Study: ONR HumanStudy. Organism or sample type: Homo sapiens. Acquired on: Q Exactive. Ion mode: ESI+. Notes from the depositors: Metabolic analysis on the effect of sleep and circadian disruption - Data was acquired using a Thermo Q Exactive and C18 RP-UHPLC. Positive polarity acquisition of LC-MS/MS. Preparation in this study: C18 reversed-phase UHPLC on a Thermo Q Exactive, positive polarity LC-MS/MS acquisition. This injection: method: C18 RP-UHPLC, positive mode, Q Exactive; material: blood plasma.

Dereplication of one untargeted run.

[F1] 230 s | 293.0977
strong (>30%): 132.0656 [C5H10NO3+] 160.0603 [C6H10NO4+ (*CCN(CC(=O)O)CC(=O)O)]
medium (5-30%): 58.0658 86.0603 [C4H8NO+] 88.0399 [C3H6NO2+] 114.0559 161.0651 253.1405
weak (<5%): 81.0705 102.0554 [C4H8NO2+] 123.0813 133.0704 244.1327 262.1442
-> [M+H]+, C10H16N2O8, O=C(O)CN(CCN(CC(=O)O)CC(=O)O)CC(=O)O, EDTA [level 2] A positional isomer or stereoisomer could give the same spectrum.

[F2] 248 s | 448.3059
strong (>30%): 145.1011 [C11H13+] 309.2565 [C23H33+] 310.2597 337.2516 [C24H33O+] 355.2626 [C24H35O2+ loss of C2H7NO3] 448.3050 [precursor]
medium (5-30%): 149.1323 [C11H17+] 159.1167 [C12H15+] 199.1481 [C15H19+] 213.1636 [C16H21+] 215.1792 [C16H23+] 356.2666 373.2735 [C24H37O3+ loss of C2H5NO2] 430.2946 [C26H40NO4+ loss of H2O]
-> C26H42NO5+; most likely C26H41NO5 as [M+H]+. No structure assigned.
Candidates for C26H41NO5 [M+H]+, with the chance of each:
0.12 CC(CCC(=O)NCC(=O)O)C1CCC2C3CCC4CC(O)CCC4(C)C3CC(=O)C12C (in silico)
0.88 something else

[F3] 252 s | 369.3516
strong (>30%): 81.0700 [C6H9+] 95.0863 [C7H11+] 109.1012 [C8H13+] 123.1185 124.0869 135.1170 [C10H15+] 147.1167 [C11H15+] 161.1320 [C12H17+] 369.3503 [precursor]
medium (5-30%): 69.0706 [C5H9+] 107.0867 149.1342 175.1497 189.1657
-> Ion formula C27H45+; adduct and structure open. Likely class: Steroids and steroid derivatives.
Candidates, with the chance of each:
0.18 Cholestan-3-One, CC(C)CCCC(C)C1CCC2C3CCC4CC(=O)CCC4(C)C3CCC12C as [M+H-H2O]+
0.07 5-beta-cholestan-3-beta,6-beta-diol, CC(C)CCCC(C)C1CCC2C3CC(O)C4CC(O)CCC4(C)C3CCC12C as [M+H-2H2O]+
0.06 5beta-cholestane-3alpha,7alpha-diol, CC(C)CCCC(C)C1CCC2C3C(O)CC4CC(O)CCC4(C)C3CCC12C as [M+H-2H2O]+
0.06 5alpha-Hydroxycholesterol, CC(C)CCCC(C)C1CCC2C3CCC4(O)CC(O)CCC4(C)C3CCC12C as [M+H-2H2O]+
0.05 CC(C)CCCC(C)C1CCC2C3CCC4CC(O)CC(O)C4(C)C3CCC12C as [M+H-2H2O]+
0.58 something else

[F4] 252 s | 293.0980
strong (>30%): 132.0656 [C5H10NO3+] 160.0603 [C6H10NO4+ (*CCN(CC(=O)O)CC(=O)O)]
medium (5-30%): 114.0560 171.1379
weak (<5%): 57.0705 58.0658 86.0604 [C4H8NO+] 87.0451 136.0095 161.0658 187.9781 223.0617 229.9595 253.1461
-> Level 2: EDTA | C10H16N2O8 | [M+H]+ | O=C(O)CN(CCN(CC(=O)O)CC(=O)O)CC(=O)O Regioisomers cannot be ruled out by MS2.

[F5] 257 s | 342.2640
strong (>30%): 85.0284 [C4H5O2+]
medium (5-30%): 60.0812 [C3H10N+] 240.2324 [C15H30NO+] 283.1894 [C16H27O4+ loss of C3H9N] 342.2634 [precursor]
weak (<5%): 57.0706 85.1015 86.0326 95.0168 181.1586 [C12H21O+] 199.1710 285.2104
-> Fragments are those of a acylcarnitine. Mass fits CAR 12:1, C19H35NO4, as [M+H]+. The chain is known only by its carbons and double bonds.

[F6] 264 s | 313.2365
strong (>30%): 81.0699 [C6H9+] 85.1012 [C6H13+] 95.0854 [C7H11+] 113.0960 [C7H13O+] 121.1012 [C9H13+] 268.0958 277.2158 [C18H29O2+ loss of 2 H2O] 295.2248 [C18H31O3+ loss of H2O]
medium (5-30%): 69.0702 [C5H9+] 93.0698 [C7H9+] 139.1136 147.1168 [C11H15+] 165.1296 286.1066
-> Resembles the [M+H-H2O]+ spectrum of FA 18:1;O2 (m/z 297.2424); the precursor differs by +O. That gives C18H33O4+. The formula is firmer than the structure.

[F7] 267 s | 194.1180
strong (>30%): 57.0703 [C4H9+] 95.0854 [C7H11+ loss of C4H5NO2] 109.1011 [C8H13+ loss of C3H3NO2] 111.0804 [C7H11O+ loss of C4H5NO] 135.0441 [C8H7O2+ loss of C3H9N] 149.1324 167.1429 194.1174 [precursor]
medium (5-30%): 93.0698 [C7H9+] 107.0854 [C8H11+ loss of C3H5NO2] 113.9637 125.0961 [C8H13O+ loss of C3H3NO] 139.0753 [C8H11O2+ loss of C3H5N] 151.1481
-> Ion formula C11H16NO2+; adduct and structure open.

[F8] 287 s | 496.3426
strong (>30%): 104.1069 [C5H14NO+] 184.0733 [C5H15NO4P+]
medium (5-30%): 83.0604 84.0808 86.0963 [C5H12N+] 119.0854 125.0011
weak (<5%): 105.1114 185.0788 478.3365
-> C24H51NO7P, [M]+: LPC 16:0 or an isomer (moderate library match). The spectrum gives chain length, not branching or attachment site.

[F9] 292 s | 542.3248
strong (>30%): 184.0733 [C5H15NO4P+]
medium (5-30%): 86.0964 [C5H12N+] 104.1069 [C5H14NO+] 124.9998 [C2H6O4P+] 185.0769
weak (<5%): 60.0812 542.3211 [precursor]
-> lysophosphatidylcholine; LPC 20:5; C28H48NO7P; [M+H]+. The chain is known only by its carbons and double bonds.

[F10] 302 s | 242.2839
strong (>30%): 57.0703 [C4H9+] 71.0857 [C5H11+] 242.2839 [precursor]
medium (5-30%): 85.1011 [C6H13+]
weak (<5%): 58.0736 72.0890 86.1043 99.1169
-> Ion formula C16H36N+; adduct and structure open. Likely class: Organonitrogen compounds.

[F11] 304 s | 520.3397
strong (>30%): 104.1068 [C5H14NO+] 184.0732 [C5H15NO4P+]
medium (5-30%): 60.0811 [C3H10N+] 86.0963 [C5H12N+] 87.0996 105.1101 124.9998 [C2H6O4P+] 185.0768 186.0776
weak (<5%): 503.3327
-> Level 3: LPC 18:2 | C26H50NO7P | [M+H]+. Double-bond position and branching are not determined.

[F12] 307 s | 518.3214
strong (>30%): 104.1068 [C5H14NO+]
medium (5-30%): 86.0963 [C5H12N+] 105.1101 146.9817 [C2H5NaO4P+] 184.0733 313.2722 [C19H37O3+] 459.2478 [C21H41NaO7P+ loss of C3H9N] 460.2514 518.3218 [precursor]
-> C24H50NO7P, seen as [M+Na]+: LPC 16:0.
